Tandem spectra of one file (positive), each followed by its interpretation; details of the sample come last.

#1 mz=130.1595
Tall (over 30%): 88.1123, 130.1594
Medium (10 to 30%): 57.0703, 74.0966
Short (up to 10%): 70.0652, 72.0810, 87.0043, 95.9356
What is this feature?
Ion formula C8H20N+; adduct and structure open. Class: Organonitrogen compounds. (p = 1.00). It comes off at 582 s.
Assigned peaks: 57.0703 = C4H9+ (C4H11N lost); 72.0810 = C4H10N+ (C4H10 lost); 74.0966 = C4H12N+ (C4H8 lost); 88.1123 = C5H14N+ (C3H6 lost); 130.1594 = precursor

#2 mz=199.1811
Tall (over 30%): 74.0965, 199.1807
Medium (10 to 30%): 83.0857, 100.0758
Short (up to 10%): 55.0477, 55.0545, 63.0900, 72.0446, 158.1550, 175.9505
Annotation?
C11H23N2O+; most likely C11H22N2O as [M+H]+. No structure assigned. (p = 0.95). It comes off at 568 s.
Candidates for C11H22N2O [M+H]+, with the chance of each: 3-cyclohexyl-1,1-diethylurea, CCN(CC)C(=O)NC1CCCCC1 0.20; something else 0.80
Assigned peaks: 55.0545 = C4H7+; 72.0446 = C3H6NO+; 74.0965 = C4H12N+; 83.0857 = C6H11+; 100.0758 = C5H10NO+ (C6H13N lost); 158.1550 = C9H20NO+ (C2H3N lost); 199.1807 = precursor

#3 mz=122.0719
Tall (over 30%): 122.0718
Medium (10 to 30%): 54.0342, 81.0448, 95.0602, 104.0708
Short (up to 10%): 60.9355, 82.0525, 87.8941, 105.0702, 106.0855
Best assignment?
Ion formula C6H8N3+; adduct and structure open. (p = 1.00). It comes off at 585 s.
Assigned peaks: 54.0342 = C3H4N+ (C3H4N2 lost); 81.0448 = C4H5N2+ (C2H3N lost); 95.0602 = C5H7N2+ (HCN lost); 122.0718 = precursor

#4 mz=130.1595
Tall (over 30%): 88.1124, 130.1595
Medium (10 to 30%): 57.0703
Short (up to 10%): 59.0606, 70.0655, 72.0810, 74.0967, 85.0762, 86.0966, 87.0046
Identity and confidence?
Ion formula C8H20N+; adduct and structure open. (p = 1.00). It comes off at 585 s.
Assigned peaks: 57.0703 = C4H9+ (C4H11N lost); 72.0810 = C4H10N+ (C4H10 lost); 74.0967 = C4H12N+ (C4H8 lost); 86.0966 = C5H12N+ (C3H8 lost); 88.1124 = C5H14N+ (C3H6 lost); 130.1595 = precursor

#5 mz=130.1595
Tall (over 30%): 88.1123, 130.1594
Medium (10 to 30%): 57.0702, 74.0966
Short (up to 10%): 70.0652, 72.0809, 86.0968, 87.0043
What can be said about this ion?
Ion formula C8H20N+; adduct and structure open. (p = 1.00). It comes off at 578 s.
Assigned peaks: 57.0702 = C4H9+ (C4H11N lost); 74.0966 = C4H12N+ (C4H8 lost); 88.1123 = C5H14N+ (C3H6 lost); 130.1594 = precursor

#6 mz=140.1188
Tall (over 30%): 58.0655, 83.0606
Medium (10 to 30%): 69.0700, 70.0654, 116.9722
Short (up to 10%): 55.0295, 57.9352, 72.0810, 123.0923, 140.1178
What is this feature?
C7H14N3+; most likely C7H13N3 as [M+H]+. No structure assigned. (p = 0.95). It comes off at 586 s.
Candidates for C7H13N3 [M+H]+, with the chance of each: Triazabicyclodecene, C1CN=C2NCCCN2C1 0.23; something else 0.77
Assigned peaks: 55.0295 = C2H3N2+ (C5H11N lost); 58.0655 = C3H8N+ (C4H6N2 lost); 69.0700 = C5H9+ (C2H5N3 lost); 70.0654 = C4H8N+ (C3H6N2 lost); 72.0810 = C4H10N+ (C3H4N2 lost); 83.0606 = C4H7N2+ (C3H7N lost); 123.0923 = C7H11N2+ (NH3 lost); 140.1178 = precursor

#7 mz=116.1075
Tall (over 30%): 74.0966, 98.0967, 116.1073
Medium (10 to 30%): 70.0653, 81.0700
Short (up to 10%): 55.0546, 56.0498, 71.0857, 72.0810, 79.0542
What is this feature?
Ion formula C6H14NO+; adduct and structure open. (p = 1.00). It comes off at 586 s.
Assigned peaks: 70.0653 = C4H8N+ (C2H6O lost); 71.0857 = C5H11+ (CH3NO lost); 72.0810 = C4H10N+ (C2H4O lost); 74.0966 = C4H12N+ (C2H2O lost); 81.0700 = C6H9+ (H2O + NH3 lost); 98.0967 = C6H12N+ (H2O lost); 116.1073 = precursor

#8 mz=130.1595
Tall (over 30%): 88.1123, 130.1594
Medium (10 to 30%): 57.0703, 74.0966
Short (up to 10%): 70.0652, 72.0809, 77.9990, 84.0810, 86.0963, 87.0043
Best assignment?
Ion formula C8H20N+; adduct and structure open. (p = 1.00). It comes off at 568 s.
Assigned peaks: 57.0703 = C4H9+ (C4H11N lost); 72.0809 = C4H10N+ (C4H10 lost); 74.0966 = C4H12N+ (C4H8 lost); 88.1123 = C5H14N+ (C3H6 lost); 130.1594 = precursor

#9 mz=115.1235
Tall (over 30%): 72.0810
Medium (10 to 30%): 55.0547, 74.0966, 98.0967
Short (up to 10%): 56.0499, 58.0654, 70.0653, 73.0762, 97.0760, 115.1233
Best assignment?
C6H15N2+; most likely C6H14N2 as [M+H]+. No structure assigned. (p = 0.96). It comes off at 582 s.
Assigned peaks: 55.0547 = C4H7+ (C2H8N2 lost); 70.0653 = C4H8N+ (C2H7N lost); 72.0810 = C4H10N+ (C2H5N lost); 73.0762 = C3H9N2+ (C3H6 lost); 74.0966 = C4H12N+ (C2H3N lost); 98.0967 = C6H12N+ (NH3 lost); 115.1233 = precursor

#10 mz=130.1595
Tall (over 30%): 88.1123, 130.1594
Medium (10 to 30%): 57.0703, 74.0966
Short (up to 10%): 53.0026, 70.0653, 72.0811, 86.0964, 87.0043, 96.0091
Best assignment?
Ion formula C8H20N+; adduct and structure open. Class: Organonitrogen compounds. (p = 1.00). It comes off at 592 s.
Assigned peaks: 57.0703 = C4H9+ (C4H11N lost); 72.0811 = C4H10N+ (C4H10 lost); 74.0966 = C4H12N+ (C4H8 lost); 88.1123 = C5H14N+ (C3H6 lost); 130.1594 = precursor

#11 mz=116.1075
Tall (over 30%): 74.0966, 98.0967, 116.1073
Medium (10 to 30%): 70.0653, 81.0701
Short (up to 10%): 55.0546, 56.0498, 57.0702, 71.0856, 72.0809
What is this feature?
Ion formula C6H14NO+; adduct and structure open. (p = 1.00). It comes off at 592 s.
Assigned peaks: 70.0653 = C4H8N+ (C2H6O lost); 71.0856 = C5H11+ (CH3NO lost); 72.0809 = C4H10N+ (C2H4O lost); 74.0966 = C4H12N+ (C2H2O lost); 81.0701 = C6H9+ (H2O + NH3 lost); 98.0967 = C6H12N+ (H2O lost); 116.1073 = precursor

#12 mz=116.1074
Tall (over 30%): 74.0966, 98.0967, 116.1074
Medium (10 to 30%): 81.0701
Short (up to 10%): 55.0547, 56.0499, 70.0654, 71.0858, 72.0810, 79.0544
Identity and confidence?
Ion formula C6H14NO+; adduct and structure open. (p = 1.00). It comes off at 589 s.
Assigned peaks: 55.0547 = C4H7+ (C2H7NO lost); 70.0654 = C4H8N+ (C2H6O lost); 71.0858 = C5H11+ (CH3NO lost); 72.0810 = C4H10N+ (C2H4O lost); 74.0966 = C4H12N+ (C2H2O lost); 81.0701 = C6H9+ (H2O + NH3 lost); 98.0967 = C6H12N+ (H2O lost); 116.1074 = precursor

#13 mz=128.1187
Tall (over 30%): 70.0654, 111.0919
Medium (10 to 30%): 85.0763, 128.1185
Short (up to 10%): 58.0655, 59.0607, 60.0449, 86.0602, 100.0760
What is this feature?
C6H14N3+; most likely C6H13N3 as [M+H]+. No structure assigned. (p = 0.91). It comes off at 576 s.
Candidates for C6H13N3 [M+H]+, with the chance of each: 2-(2-methyl-4,5-dihydroimidazol-1-yl)ethanamine, CC1=NCCN1CCN 0.23; (2-methyl-1,4,5,6-tetrahydropyrimidin-6-yl)methanamine, CC1=NCCC(CN)N1 0.06; 2,6-dimethyl-1,4,5,6-tetrahydropyrimidin-4-amine, CC1=NC(N)CC(C)N1 0.04; something else 0.67
Assigned peaks: 59.0607 = C2H7N2+ (C4H7N lost); 70.0654 = C4H8N+ (C2H6N2 lost); 85.0763 = C4H9N2+ (C2H5N lost); 111.0919 = C6H11N2+ (NH3 lost); 128.1185 = precursor

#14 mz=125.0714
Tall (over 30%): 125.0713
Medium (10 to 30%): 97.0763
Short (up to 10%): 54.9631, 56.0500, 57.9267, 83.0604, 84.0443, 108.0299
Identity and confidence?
C6H9N2O+; most likely C6H8N2O as [M+H]+. No structure assigned. (p = 0.92). It comes off at 568 s.
Assigned peaks: 56.0500 = C3H6N+ (C3H3NO lost); 83.0604 = C4H7N2+ (C2H2O lost); 84.0443 = C4H6NO+ (C2H3N lost); 97.0763 = C5H9N2+ (CO lost); 125.0713 = precursor

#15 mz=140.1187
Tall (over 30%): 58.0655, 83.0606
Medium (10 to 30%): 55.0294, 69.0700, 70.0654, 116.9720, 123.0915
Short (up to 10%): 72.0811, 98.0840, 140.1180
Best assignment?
C7H14N3+; most likely C7H13N3 as [M+H]+. No structure assigned. (p = 0.94). It comes off at 572 s.
Candidates for C7H13N3 [M+H]+, with the chance of each: Triazabicyclodecene, C1CN=C2NCCCN2C1 0.23; something else 0.77
Assigned peaks: 55.0294 = C2H3N2+ (C5H11N lost); 58.0655 = C3H8N+ (C4H6N2 lost); 69.0700 = C5H9+ (C2H5N3 lost); 70.0654 = C4H8N+ (C3H6N2 lost); 72.0811 = C4H10N+ (C3H4N2 lost); 83.0606 = C4H7N2+ (C3H7N lost); 123.0915 = C7H11N2+ (NH3 lost); 140.1180 = precursor

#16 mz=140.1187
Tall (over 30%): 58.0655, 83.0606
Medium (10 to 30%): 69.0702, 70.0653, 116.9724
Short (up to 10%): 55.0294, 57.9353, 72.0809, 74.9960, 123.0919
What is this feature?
C7H14N3+; most likely C7H13N3 as [M+H]+. No structure assigned. (p = 0.94). It comes off at 589 s.
Candidates for C7H13N3 [M+H]+, with the chance of each: Triazabicyclodecene, C1CN=C2NCCCN2C1 0.23; something else 0.77
Assigned peaks: 55.0294 = C2H3N2+ (C5H11N lost); 58.0655 = C3H8N+ (C4H6N2 lost); 69.0702 = C5H9+ (C2H5N3 lost); 70.0653 = C4H8N+ (C3H6N2 lost); 72.0809 = C4H10N+ (C3H4N2 lost); 83.0606 = C4H7N2+ (C3H7N lost); 123.0919 = C7H11N2+ (NH3 lost)

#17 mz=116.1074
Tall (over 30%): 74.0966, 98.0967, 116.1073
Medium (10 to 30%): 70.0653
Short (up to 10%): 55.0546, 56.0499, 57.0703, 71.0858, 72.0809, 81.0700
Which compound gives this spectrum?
Ion formula C6H14NO+; adduct and structure open. (p = 1.00). It comes off at 568 s.
Assigned peaks: 70.0653 = C4H8N+ (C2H6O lost); 71.0858 = C5H11+ (CH3NO lost); 72.0809 = C4H10N+ (C2H4O lost); 74.0966 = C4H12N+ (C2H2O lost); 81.0700 = C6H9+ (H2O + NH3 lost); 98.0967 = C6H12N+ (H2O lost); 116.1073 = precursor

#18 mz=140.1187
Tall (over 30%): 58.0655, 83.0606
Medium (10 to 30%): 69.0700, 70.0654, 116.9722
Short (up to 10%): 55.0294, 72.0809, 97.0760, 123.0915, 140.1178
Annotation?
C7H14N3+; most likely C7H13N3 as [M+H]+. No structure assigned. (p = 0.95). It comes off at 568 s.
Candidates for C7H13N3 [M+H]+, with the chance of each: Triazabicyclodecene, C1CN=C2NCCCN2C1 0.23; something else 0.77
Assigned peaks: 55.0294 = C2H3N2+ (C5H11N lost); 58.0655 = C3H8N+ (C4H6N2 lost); 69.0700 = C5H9+ (C2H5N3 lost); 70.0654 = C4H8N+ (C3H6N2 lost); 72.0809 = C4H10N+ (C3H4N2 lost); 83.0606 = C4H7N2+ (C3H7N lost); 97.0760 = C5H9N2+ (C2H5N lost); 123.0915 = C7H11N2+ (NH3 lost); 140.1178 = precursor

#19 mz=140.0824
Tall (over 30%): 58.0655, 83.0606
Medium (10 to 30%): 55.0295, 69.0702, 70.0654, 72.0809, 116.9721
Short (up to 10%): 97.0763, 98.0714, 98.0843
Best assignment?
Ion formula C6H10N3O+; adduct and structure open. (p = 1.00). It comes off at 585 s.
Assigned peaks: 55.0295 = C2H3N2+ (C4H7NO lost); 58.0655 = C3H8N+ (C3H2N2O lost); 69.0702 = C5H9+ (CHN3O lost); 70.0654 = C4H8N+ (C2H2N2O lost); 72.0809 = C4H10N+ (C2N2O lost); 83.0606 = C4H7N2+ (C2H3NO lost); 97.0763 = C5H9N2+ (HNCO lost); 98.0714 = C4H8N3+ (C2H2O lost)

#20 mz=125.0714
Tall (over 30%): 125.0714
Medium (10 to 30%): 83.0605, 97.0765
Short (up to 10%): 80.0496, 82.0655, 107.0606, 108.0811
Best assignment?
C6H9N2O+; most likely C6H8N2O as [M+H]+. No structure assigned. (p = 0.92). It comes off at 577 s.
Candidates for C6H8N2O [M+H]+, with the chance of each: 4,6-dimethyl-1H-pyrimidin-2-one, Cc1cc(C)[nH]c(=O)n1 0.07; 6-methyl-2-methylidene-1H-pyrimidin-4-one, C=C1NC(=O)C=C(C)N1 0.06; something else 0.87
Assigned peaks: 80.0496 = C5H6N+ (CH3NO lost); 82.0655 = C5H8N+ (HNCO lost); 83.0605 = C4H7N2+ (C2H2O lost); 97.0765 = C5H9N2+ (CO lost); 107.0606 = C6H7N2+ (H2O lost); 125.0714 = precursor

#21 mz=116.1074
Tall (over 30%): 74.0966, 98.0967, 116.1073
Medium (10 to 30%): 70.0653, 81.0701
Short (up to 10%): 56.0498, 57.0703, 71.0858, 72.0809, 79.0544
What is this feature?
Ion formula C6H14NO+; adduct and structure open. (p = 1.00). It comes off at 571 s.
Assigned peaks: 70.0653 = C4H8N+ (C2H6O lost); 71.0858 = C5H11+ (CH3NO lost); 72.0809 = C4H10N+ (C2H4O lost); 74.0966 = C4H12N+ (C2H2O lost); 81.0701 = C6H9+ (H2O + NH3 lost); 98.0967 = C6H12N+ (H2O lost); 116.1073 = precursor

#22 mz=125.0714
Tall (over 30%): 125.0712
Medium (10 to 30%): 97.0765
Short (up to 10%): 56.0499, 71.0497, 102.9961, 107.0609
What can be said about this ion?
C6H9N2O+; most likely C6H8N2O as [M+H]+. No structure assigned. (p = 0.93). It comes off at 588 s.
Candidates for C6H8N2O [M+H]+, with the chance of each: 1-ethenyl-3-methylimidazol-2-one, C=Cn1ccn(C)c1=O 0.12; 2-amino-3,4-dihydropyridine-3-carbaldehyde, NC1=NC=CCC1C=O 0.10; something else 0.78
Assigned peaks: 56.0499 = C3H6N+ (C3H3NO lost); 71.0497 = C4H7O+ (C2H2N2 lost); 97.0765 = C5H9N2+ (CO lost); 107.0609 = C6H7N2+ (H2O lost); 125.0712 = precursor

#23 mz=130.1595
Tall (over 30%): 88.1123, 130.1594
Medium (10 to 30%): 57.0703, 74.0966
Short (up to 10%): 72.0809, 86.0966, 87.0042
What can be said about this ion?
Ion formula C8H20N+; adduct and structure open. (p = 1.00). It comes off at 588 s.
Assigned peaks: 57.0703 = C4H9+ (C4H11N lost); 74.0966 = C4H12N+ (C4H8 lost); 88.1123 = C5H14N+ (C3H6 lost); 130.1594 = precursor

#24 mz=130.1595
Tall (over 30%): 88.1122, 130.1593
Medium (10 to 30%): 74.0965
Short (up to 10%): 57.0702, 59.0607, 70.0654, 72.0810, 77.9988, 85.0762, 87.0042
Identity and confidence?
Ion formula C8H20N+; adduct and structure open. (p = 1.00). It comes off at 575 s.
Assigned peaks: 57.0702 = C4H9+ (C4H11N lost); 72.0810 = C4H10N+ (C4H10 lost); 74.0965 = C4H12N+ (C4H8 lost); 88.1122 = C5H14N+ (C3H6 lost); 130.1593 = precursor

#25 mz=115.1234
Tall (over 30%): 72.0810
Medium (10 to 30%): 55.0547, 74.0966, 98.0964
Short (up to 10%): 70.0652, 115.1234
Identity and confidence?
C6H15N2+; most likely C6H14N2 as [M+H]+. No structure assigned. (p = 0.97). It comes off at 570 s.
Assigned peaks: 55.0547 = C4H7+ (C2H8N2 lost); 72.0810 = C4H10N+ (C2H5N lost); 74.0966 = C4H12N+ (C2H3N lost); 98.0964 = C6H12N+ (NH3 lost); 115.1234 = precursor

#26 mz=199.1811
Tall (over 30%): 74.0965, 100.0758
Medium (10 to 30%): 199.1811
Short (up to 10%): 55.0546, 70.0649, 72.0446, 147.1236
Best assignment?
C11H23N2O+; most likely C11H22N2O as [M+H]+. No structure assigned. (p = 0.95). It comes off at 572 s.
Candidates for C11H22N2O [M+H]+, with the chance of each: 3-cyclohexyl-1,1-diethylurea, CCN(CC)C(=O)NC1CCCCC1 0.20; something else 0.80
Assigned peaks: 55.0546 = C4H7+; 70.0649 = C4H8N+; 72.0446 = C3H6NO+; 74.0965 = C4H12N+; 100.0758 = C5H10NO+ (C6H13N lost); 199.1811 = precursor

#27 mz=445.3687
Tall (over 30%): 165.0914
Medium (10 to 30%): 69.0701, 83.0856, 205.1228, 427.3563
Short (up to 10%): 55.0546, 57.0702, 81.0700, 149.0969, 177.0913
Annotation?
Ion formula C29H49O3+; adduct and structure open. Class: Prenol lipids. (p = 1.00). It comes off at 568 s.
Assigned peaks: 55.0546 = C4H7+; 57.0702 = C4H9+; 69.0701 = C5H9+; 81.0700 = C6H9+; 83.0856 = C6H11+; 149.0969 = C10H13O+; 165.0914 = C10H13O2+; 177.0913 = C11H13O2+; 205.1228 = C13H17O2+; 427.3563 = C29H47O2+ (H2O lost)

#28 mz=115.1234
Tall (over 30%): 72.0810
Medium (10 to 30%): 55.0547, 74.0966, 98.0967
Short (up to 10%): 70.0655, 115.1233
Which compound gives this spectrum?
C6H15N2+; most likely C6H14N2 as [M+H]+. No structure assigned. (p = 0.97). It comes off at 589 s.
Assigned peaks: 55.0547 = C4H7+ (C2H8N2 lost); 72.0810 = C4H10N+ (C2H5N lost); 74.0966 = C4H12N+ (C2H3N lost); 98.0967 = C6H12N+ (NH3 lost); 115.1233 = precursor

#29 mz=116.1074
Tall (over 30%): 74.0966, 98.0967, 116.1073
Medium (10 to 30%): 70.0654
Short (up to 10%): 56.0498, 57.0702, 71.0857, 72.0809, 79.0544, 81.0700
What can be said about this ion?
Ion formula C6H14NO+; adduct and structure open. (p = 1.00). It comes off at 575 s.
Assigned peaks: 70.0654 = C4H8N+ (C2H6O lost); 71.0857 = C5H11+ (CH3NO lost); 72.0809 = C4H10N+ (C2H4O lost); 74.0966 = C4H12N+ (C2H2O lost); 81.0700 = C6H9+ (H2O + NH3 lost); 98.0967 = C6H12N+ (H2O lost); 116.1073 = precursor

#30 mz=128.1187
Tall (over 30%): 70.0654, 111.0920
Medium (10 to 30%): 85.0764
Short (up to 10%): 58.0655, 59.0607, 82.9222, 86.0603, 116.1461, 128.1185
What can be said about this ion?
C6H14N3+; most likely C6H13N3 as [M+H]+. No structure assigned. (p = 0.91). It comes off at 585 s.
Candidates for C6H13N3 [M+H]+, with the chance of each: 2-(2-methyl-4,5-dihydroimidazol-1-yl)ethanamine, CC1=NCCN1CCN 0.23; (2-methyl-1,4,5,6-tetrahydropyrimidin-6-yl)methanamine, CC1=NCCC(CN)N1 0.06; 2,6-dimethyl-1,4,5,6-tetrahydropyrimidin-4-amine, CC1=NC(N)CC(C)N1 0.04; something else 0.67
Assigned peaks: 58.0655 = C3H8N+ (C3H6N2 lost); 59.0607 = C2H7N2+ (C4H7N lost); 70.0654 = C4H8N+ (C2H6N2 lost); 85.0764 = C4H9N2+ (C2H5N lost); 111.0920 = C6H11N2+ (NH3 lost); 128.1185 = precursor

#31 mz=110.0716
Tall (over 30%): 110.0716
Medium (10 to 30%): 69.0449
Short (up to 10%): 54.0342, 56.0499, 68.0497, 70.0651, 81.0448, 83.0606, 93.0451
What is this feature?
Ion formula C5H8N3+; adduct and structure open. (p = 1.00). It comes off at 565 s.
Assigned peaks: 54.0342 = C3H4N+ (C2H4N2 lost); 56.0499 = C3H6N+ (C2H2N2 lost); 68.0497 = C4H6N+ (CH2N2 lost); 69.0449 = C3H5N2+ (C2H3N lost); 70.0651 = C4H8N+ (CN2 lost); 81.0448 = C4H5N2+ (CH3N lost); 83.0606 = C4H7N2+ (HCN lost); 93.0451 = C5H5N2+ (NH3 lost); 110.0716 = precursor

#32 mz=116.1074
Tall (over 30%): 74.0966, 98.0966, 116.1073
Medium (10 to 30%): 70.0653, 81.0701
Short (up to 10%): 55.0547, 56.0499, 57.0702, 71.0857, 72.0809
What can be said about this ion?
Ion formula C6H14NO+; adduct and structure open. (p = 1.00). It comes off at 582 s.
Assigned peaks: 55.0547 = C4H7+ (C2H7NO lost); 70.0653 = C4H8N+ (C2H6O lost); 71.0857 = C5H11+ (CH3NO lost); 72.0809 = C4H10N+ (C2H4O lost); 74.0966 = C4H12N+ (C2H2O lost); 81.0701 = C6H9+ (H2O + NH3 lost); 98.0966 = C6H12N+ (H2O lost); 116.1073 = precursor

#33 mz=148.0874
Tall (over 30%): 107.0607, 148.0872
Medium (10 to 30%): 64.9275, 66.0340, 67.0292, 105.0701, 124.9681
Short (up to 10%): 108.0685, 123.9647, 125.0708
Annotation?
Ion formula C8H10N3+; adduct and structure open. (p = 1.00). It comes off at 574 s.
Assigned peaks: 66.0340 = C4H4N+ (C4H6N2 lost); 67.0292 = C3H3N2+ (C5H7N lost); 107.0607 = C6H7N2+ (C2H3N lost); 148.0872 = precursor

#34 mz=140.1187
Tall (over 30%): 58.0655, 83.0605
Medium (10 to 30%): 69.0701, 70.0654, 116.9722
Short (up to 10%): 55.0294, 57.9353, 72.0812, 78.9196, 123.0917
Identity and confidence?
C7H14N3+; most likely C7H13N3 as [M+H]+. No structure assigned. (p = 0.95). It comes off at 582 s.
Candidates for C7H13N3 [M+H]+, with the chance of each: Triazabicyclodecene, C1CN=C2NCCCN2C1 0.23; something else 0.77
Assigned peaks: 55.0294 = C2H3N2+ (C5H11N lost); 58.0655 = C3H8N+ (C4H6N2 lost); 69.0701 = C5H9+ (C2H5N3 lost); 70.0654 = C4H8N+ (C3H6N2 lost); 72.0812 = C4H10N+ (C3H4N2 lost); 83.0605 = C4H7N2+ (C3H7N lost); 123.0917 = C7H11N2+ (NH3 lost)

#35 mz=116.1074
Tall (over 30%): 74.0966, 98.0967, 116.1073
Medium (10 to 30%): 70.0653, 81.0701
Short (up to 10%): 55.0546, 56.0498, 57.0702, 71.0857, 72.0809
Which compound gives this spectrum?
Ion formula C6H14NO+; adduct and structure open. (p = 1.00). It comes off at 578 s.
Assigned peaks: 70.0653 = C4H8N+ (C2H6O lost); 71.0857 = C5H11+ (CH3NO lost); 72.0809 = C4H10N+ (C2H4O lost); 74.0966 = C4H12N+ (C2H2O lost); 81.0701 = C6H9+ (H2O + NH3 lost); 98.0967 = C6H12N+ (H2O lost); 116.1073 = precursor

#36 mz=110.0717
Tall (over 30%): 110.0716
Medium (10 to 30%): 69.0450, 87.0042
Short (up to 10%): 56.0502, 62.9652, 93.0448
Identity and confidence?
Ion formula C5H8N3+; adduct and structure open. (p = 0.99). It comes off at 583 s.
Assigned peaks: 56.0502 = C3H6N+ (C2H2N2 lost); 69.0450 = C3H5N2+ (C2H3N lost); 93.0448 = C5H5N2+ (NH3 lost); 110.0716 = precursor

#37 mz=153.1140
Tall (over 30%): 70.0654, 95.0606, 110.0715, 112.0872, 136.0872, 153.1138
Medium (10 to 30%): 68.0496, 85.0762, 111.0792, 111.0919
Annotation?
Ion formula C7H13N4+; adduct and structure open. (p = 0.98). It comes off at 572 s.
Assigned peaks: 68.0496 = C4H6N+ (C3H7N3 lost); 70.0654 = C4H8N+ (C3H5N3 lost); 85.0762 = C4H9N2+ (C3H4N2 lost); 95.0606 = C5H7N2+ (C2H6N2 lost); 110.0715 = C5H8N3+ (C2H5N lost); 111.0919 = C6H11N2+ (CH2N2 lost); 112.0872 = C5H10N3+ (C2H3N lost); 136.0872 = C7H10N3+ (NH3 lost); 153.1138 = precursor

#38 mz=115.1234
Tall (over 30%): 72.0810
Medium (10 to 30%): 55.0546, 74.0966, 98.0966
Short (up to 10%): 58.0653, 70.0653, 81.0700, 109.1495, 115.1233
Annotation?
C6H15N2+; most likely C6H14N2 as [M+H]+. No structure assigned. (p = 0.97). It comes off at 577 s.
Assigned peaks: 55.0546 = C4H7+ (C2H8N2 lost); 70.0653 = C4H8N+ (C2H7N lost); 72.0810 = C4H10N+ (C2H5N lost); 74.0966 = C4H12N+ (C2H3N lost); 98.0966 = C6H12N+ (NH3 lost); 115.1233 = precursor

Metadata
Organism or sample type: Mus musculus
Acquired on: Q Exactive
Title: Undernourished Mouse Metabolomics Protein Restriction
